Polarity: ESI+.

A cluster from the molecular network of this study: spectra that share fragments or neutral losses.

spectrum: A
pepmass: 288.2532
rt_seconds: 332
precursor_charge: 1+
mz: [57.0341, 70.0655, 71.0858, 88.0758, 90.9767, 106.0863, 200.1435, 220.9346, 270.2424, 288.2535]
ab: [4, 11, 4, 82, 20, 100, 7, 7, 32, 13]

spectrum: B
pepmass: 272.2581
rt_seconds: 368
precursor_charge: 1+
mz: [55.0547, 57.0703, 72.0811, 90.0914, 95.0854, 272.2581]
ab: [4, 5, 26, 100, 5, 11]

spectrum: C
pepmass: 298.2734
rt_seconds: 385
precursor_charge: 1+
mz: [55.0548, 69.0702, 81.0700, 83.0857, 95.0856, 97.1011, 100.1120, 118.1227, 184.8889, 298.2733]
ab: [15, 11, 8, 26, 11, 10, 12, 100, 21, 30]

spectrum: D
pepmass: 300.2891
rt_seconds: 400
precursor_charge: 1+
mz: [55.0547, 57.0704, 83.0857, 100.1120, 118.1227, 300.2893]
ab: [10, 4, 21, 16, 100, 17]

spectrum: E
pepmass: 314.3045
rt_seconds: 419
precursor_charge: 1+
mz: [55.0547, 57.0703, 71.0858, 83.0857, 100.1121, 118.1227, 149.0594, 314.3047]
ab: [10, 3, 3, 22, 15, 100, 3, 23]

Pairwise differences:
A = B +O (15.9951)
D = B +C2H4 (28.0310)
E = D +CH2 (14.0154)
D = C +H2 (2.0157)

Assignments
A: Tentative: Lauryl diethanolamide (C16H33NO3, [M+H]+), CCCCCCCCCCCC(=O)N(CCO)CCO, or a close isomer. Branching and double-bond position are not determined by this spectrum.
B: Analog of Lauric isopropanolamide (CCCCCCCCCCCC(=O)NCC(C)O); mass difference +14.0157, +CH2. 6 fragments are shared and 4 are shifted. Ion C16H34NO2+, neutral C16H33NO2. Reads as one more CH2 (methylated form or homolog).
D: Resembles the [M+H]+ spectrum of Lauric isopropanolamide (CCCCCCCCCCCC(=O)NCC(C)O, m/z 258.2428); the precursor differs by +C3H6. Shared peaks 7, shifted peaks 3. That gives C18H37NO2 ([M+H]+). Suggests C3H6 more (longer chain). The scaffold is a hypothesis.
E: Tentative composition C19H40NO2+.
C: Tentative composition C18H36NO2+.
